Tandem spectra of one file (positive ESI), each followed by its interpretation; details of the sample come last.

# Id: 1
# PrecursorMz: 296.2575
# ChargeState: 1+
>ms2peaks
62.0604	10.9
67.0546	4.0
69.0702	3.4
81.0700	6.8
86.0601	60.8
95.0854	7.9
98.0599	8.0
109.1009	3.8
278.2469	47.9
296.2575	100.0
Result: Ion formula C18H34NO2+; adduct and structure open. Confidence 0.99. RT 12.7 min.
Peak assignments: 62.0604 C2H8NO+; 67.0546 C5H7+; 69.0702 C5H9+; 81.0700 C6H9+; 86.0601 C4H8NO+; 95.0854 C7H11+; 98.0599 C5H8NO+; 109.1009 C8H13+; 278.2469 C18H32NO+; 296.2575 precursor

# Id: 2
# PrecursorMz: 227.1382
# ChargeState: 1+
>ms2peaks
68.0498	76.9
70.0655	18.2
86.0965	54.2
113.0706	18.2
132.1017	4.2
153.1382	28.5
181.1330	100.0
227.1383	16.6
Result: Ion formula C11H19N2O3+; adduct and structure open. Confidence 1.00. RT 12.7 min.
Peak assignments: 68.0498 C4H6N+; 70.0655 C4H8N+; 86.0965 C5H12N+; 113.0706 C5H9N2O+; 132.1017 C6H14NO2+; 153.1382 C9H17N2+; 181.1330 C10H17N2O+; 227.1383 precursor

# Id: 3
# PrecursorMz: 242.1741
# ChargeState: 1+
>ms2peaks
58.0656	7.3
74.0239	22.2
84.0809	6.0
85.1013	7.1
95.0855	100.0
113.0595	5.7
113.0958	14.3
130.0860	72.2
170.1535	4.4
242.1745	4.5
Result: Ion formula C13H24NO3+; adduct and structure open. Confidence 1.00. RT 12.6 min.
Peak assignments: 58.0656 C3H8N+; 74.0239 C2H4NO2+; 84.0809 C5H10N+; 85.1013 C6H13+; 95.0855 C7H11+; 113.0595 C6H9O2+; 113.0958 C7H13O+; 130.0860 C6H12NO2+; 170.1535 C10H20NO+; 242.1745 precursor

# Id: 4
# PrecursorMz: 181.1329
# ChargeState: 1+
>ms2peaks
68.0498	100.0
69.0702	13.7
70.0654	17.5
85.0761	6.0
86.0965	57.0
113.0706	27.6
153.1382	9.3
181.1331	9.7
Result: Ion formula C10H17N2O+; adduct and structure open. Confidence 0.97. May be an in-source fragment of scan 2. RT 12.7 min.
Peak assignments: 68.0498 C4H6N+; 69.0702 C5H9+; 70.0654 C4H8N+; 85.0761 C4H9N2+; 86.0965 C5H12N+; 113.0706 C5H9N2O+; 153.1382 C9H17N2+; 181.1331 precursor

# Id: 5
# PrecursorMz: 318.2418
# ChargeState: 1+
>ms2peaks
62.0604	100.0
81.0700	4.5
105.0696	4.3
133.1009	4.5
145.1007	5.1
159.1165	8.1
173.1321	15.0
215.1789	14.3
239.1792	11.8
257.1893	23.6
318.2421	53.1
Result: Lipid: NAE 18:5 (C20H31NO2, [M+H]+). RT 12.7 min.
Peak assignments: 62.0604 C2H8NO+; 81.0700 C6H9+; 105.0696 C8H9+; 133.1009 C10H13+; 145.1007 C11H13+; 159.1165 C12H15+; 173.1321 C13H17+; 215.1789 C16H23+; 239.1792 C18H23+; 257.1893 C18H25O+; 318.2421 precursor

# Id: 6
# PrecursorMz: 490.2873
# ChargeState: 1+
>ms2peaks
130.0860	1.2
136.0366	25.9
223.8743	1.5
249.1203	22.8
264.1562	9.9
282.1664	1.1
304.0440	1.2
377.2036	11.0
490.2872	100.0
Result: No confident match or formula. RT 12.7 min.

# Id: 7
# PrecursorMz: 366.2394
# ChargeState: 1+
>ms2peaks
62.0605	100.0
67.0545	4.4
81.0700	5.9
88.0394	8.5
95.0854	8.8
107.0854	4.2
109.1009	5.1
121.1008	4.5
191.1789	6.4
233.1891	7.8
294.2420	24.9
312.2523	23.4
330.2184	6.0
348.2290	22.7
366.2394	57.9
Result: Ion formula C22H33NNaO2+; adduct and structure open. Another ion of the same compound would help confirm this. Confidence 0.97. RT 12.7 min.
Peak assignments: 62.0605 C2H8NO+; 67.0545 C5H7+; 81.0700 C6H9+; 88.0394 C3H6NO2+; 95.0854 C7H11+; 107.0854 C8H11+; 109.1009 C8H13+; 121.1008 C9H13+; 191.1789 C14H23+; 233.1891 C16H25O+; 294.2420 C18H32NO2+; 348.2290 C22H31NNaO+; 366.2394 precursor

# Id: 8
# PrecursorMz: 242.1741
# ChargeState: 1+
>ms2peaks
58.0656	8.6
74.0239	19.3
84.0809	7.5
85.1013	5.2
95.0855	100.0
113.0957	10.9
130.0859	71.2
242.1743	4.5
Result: Ion formula C13H24NO3+; adduct and structure open. Class: Carboxylic acids and derivatives. Confidence 1.00. RT 12.7 min.
Peak assignments: 58.0656 C3H8N+; 74.0239 C2H4NO2+; 84.0809 C5H10N+; 85.1013 C6H13+; 95.0855 C7H11+; 113.0957 C7H13O+; 130.0859 C6H12NO2+; 242.1743 precursor

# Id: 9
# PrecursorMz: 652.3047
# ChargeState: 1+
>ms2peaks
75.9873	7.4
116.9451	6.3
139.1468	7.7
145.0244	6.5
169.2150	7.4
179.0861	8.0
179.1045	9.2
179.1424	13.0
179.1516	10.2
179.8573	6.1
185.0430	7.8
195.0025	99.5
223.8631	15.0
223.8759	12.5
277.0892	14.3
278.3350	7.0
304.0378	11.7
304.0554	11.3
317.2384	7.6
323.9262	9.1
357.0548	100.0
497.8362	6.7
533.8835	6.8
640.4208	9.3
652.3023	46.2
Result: Not annotated. RT 12.6 min.

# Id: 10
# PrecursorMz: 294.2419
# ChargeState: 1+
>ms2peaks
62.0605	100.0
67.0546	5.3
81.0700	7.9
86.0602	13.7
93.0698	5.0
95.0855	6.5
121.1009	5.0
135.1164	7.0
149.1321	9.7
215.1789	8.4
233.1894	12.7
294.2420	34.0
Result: Lipid: NAE 16:3 (C18H31NO2, [M+H]+). RT 12.8 min.
Peak assignments: 62.0605 C2H8NO+; 67.0546 C5H7+; 81.0700 C6H9+; 86.0602 C4H8NO+; 93.0698 C7H9+; 95.0855 C7H11+; 121.1009 C9H13+; 135.1164 C10H15+; 149.1321 C11H17+; 215.1789 C16H23+; 233.1894 C16H25O+; 294.2420 precursor

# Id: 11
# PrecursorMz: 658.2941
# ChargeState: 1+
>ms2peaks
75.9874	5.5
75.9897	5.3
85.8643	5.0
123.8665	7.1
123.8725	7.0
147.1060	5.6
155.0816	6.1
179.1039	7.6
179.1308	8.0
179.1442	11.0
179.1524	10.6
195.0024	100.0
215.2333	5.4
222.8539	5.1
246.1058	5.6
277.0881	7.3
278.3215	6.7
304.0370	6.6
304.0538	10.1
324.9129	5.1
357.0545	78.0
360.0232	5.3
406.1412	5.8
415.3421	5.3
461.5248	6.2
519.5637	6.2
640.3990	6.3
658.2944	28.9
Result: No annotation. RT 12.7 min.

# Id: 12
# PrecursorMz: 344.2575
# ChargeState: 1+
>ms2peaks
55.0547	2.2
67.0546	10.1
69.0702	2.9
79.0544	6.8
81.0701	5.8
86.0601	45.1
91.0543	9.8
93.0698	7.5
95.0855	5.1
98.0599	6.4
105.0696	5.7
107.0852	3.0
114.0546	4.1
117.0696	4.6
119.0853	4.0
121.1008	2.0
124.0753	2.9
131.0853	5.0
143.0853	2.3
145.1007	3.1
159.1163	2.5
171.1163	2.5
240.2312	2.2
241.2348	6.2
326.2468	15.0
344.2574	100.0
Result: Ion formula C22H34NO2+; adduct and structure open. Confidence 1.00. RT 12.7 min.
Peak assignments: 55.0547 C4H7+; 67.0546 C5H7+; 69.0702 C5H9+; 79.0544 C6H7+; 81.0701 C6H9+; 86.0601 C4H8NO+; 91.0543 C7H7+; 93.0698 C7H9+; 95.0855 C7H11+; 98.0599 C5H8NO+; 105.0696 C8H9+; 107.0852 C8H11+; 114.0546 C5H8NO2+; 117.0696 C9H9+; 119.0853 C9H11+; 121.1008 C9H13+; 124.0753 C7H10NO+; 131.0853 C10H11+; 143.0853 C11H11+; 145.1007 C11H13+; 159.1163 C12H15+; 171.1163 C13H15+; 240.2312 C15H30NO+; 326.2468 C22H32NO+; 344.2574 precursor

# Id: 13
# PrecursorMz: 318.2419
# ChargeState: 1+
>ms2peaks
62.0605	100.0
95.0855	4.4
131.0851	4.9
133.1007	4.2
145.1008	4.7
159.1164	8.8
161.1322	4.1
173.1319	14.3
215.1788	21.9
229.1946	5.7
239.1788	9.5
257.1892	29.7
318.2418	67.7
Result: Fragments are those of a N-acylethanolamine. Mass fits NAE 18:5, C20H31NO2, as [M+H]+. RT 12.7 min.
Peak assignments: 62.0605 C2H8NO+; 95.0855 C7H11+; 131.0851 C10H11+; 133.1007 C10H13+; 145.1008 C11H13+; 159.1164 C12H15+; 161.1322 C12H17+; 173.1319 C13H17+; 215.1788 C16H23+; 229.1946 C17H25+; 239.1788 C18H23+; 257.1892 C18H25O+; 318.2418 precursor

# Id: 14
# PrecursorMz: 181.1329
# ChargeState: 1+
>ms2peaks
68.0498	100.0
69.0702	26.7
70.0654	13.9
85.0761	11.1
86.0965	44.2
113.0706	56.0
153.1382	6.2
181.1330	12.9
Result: Ion formula C10H17N2O+; adduct and structure open. Confidence 0.97. RT 12.7 min.
Peak assignments: 68.0498 C4H6N+; 69.0702 C5H9+; 70.0654 C4H8N+; 85.0761 C4H9N2+; 86.0965 C5H12N+; 113.0706 C5H9N2O+; 153.1382 C9H17N2+; 181.1330 precursor

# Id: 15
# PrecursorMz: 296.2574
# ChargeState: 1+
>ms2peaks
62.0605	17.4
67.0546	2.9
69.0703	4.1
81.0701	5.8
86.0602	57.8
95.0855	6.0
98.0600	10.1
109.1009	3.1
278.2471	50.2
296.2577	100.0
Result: Ion formula C18H34NO2+; adduct and structure open. Confidence 0.99. RT 12.7 min.
Peak assignments: 62.0605 C2H8NO+; 67.0546 C5H7+; 69.0703 C5H9+; 81.0701 C6H9+; 86.0602 C4H8NO+; 95.0855 C7H11+; 98.0600 C5H8NO+; 109.1009 C8H13+; 278.2471 C18H32NO+; 296.2577 precursor

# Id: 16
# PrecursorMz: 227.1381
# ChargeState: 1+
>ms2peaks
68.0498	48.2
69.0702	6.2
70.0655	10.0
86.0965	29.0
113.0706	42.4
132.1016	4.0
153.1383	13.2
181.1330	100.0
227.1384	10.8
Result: Ion formula C11H19N2O3+; adduct and structure open. Confidence 1.00. RT 12.7 min.
Peak assignments: 68.0498 C4H6N+; 69.0702 C5H9+; 70.0655 C4H8N+; 86.0965 C5H12N+; 113.0706 C5H9N2O+; 132.1016 C6H14NO2+; 153.1383 C9H17N2+; 181.1330 C10H17N2O+; 227.1384 precursor

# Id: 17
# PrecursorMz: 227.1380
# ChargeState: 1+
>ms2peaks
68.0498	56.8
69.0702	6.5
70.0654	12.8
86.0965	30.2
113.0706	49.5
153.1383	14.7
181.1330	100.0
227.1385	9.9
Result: C11H19N2O3+; most likely C11H18N2O3 as [M+H]+. No structure assigned. Class: Carboxylic acids and derivatives. Confidence 0.97. RT 12.6 min.
Peak assignments: 68.0498 C4H6N+; 69.0702 C5H9+; 70.0654 C4H8N+; 86.0965 C5H12N+; 113.0706 C5H9N2O+; 153.1383 C9H17N2+; 181.1330 C10H17N2O+; 227.1385 precursor

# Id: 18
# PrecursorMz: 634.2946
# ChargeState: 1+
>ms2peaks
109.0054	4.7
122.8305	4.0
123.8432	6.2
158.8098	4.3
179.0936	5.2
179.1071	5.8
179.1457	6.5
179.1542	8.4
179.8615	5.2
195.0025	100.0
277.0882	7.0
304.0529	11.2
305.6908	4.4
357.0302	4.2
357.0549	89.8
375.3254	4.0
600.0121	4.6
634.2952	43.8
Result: No confident match or formula. RT 12.7 min.

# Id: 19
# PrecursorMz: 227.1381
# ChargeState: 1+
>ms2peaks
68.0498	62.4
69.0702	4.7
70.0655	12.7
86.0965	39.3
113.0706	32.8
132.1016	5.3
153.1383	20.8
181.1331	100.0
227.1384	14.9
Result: C11H19N2O3+; most likely C11H18N2O3 as [M+H]+. No structure assigned. Class: Carboxylic acids and derivatives. Confidence 0.97. RT 12.7 min.
Peak assignments: 68.0498 C4H6N+; 69.0702 C5H9+; 70.0655 C4H8N+; 86.0965 C5H12N+; 113.0706 C5H9N2O+; 132.1016 C6H14NO2+; 153.1383 C9H17N2+; 181.1331 C10H17N2O+; 227.1384 precursor

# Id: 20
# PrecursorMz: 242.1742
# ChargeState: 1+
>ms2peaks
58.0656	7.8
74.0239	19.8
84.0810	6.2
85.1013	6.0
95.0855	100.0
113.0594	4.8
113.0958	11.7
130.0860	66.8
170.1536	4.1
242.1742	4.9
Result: Ion formula C13H24NO3+; adduct and structure open. Confidence 1.00. RT 12.7 min.
Peak assignments: 58.0656 C3H8N+; 74.0239 C2H4NO2+; 84.0810 C5H10N+; 85.1013 C6H13+; 95.0855 C7H11+; 113.0594 C6H9O2+; 113.0958 C7H13O+; 130.0860 C6H12NO2+; 170.1536 C10H20NO+; 242.1742 precursor

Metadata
Method: positive ionization, MS/MS, C18 HPLC-HRMS
Run type: pooled QC
Study: Comparative metabolomics with Metaboseek reveals functions of peroxisomal alpha-oxidation in C. elegans
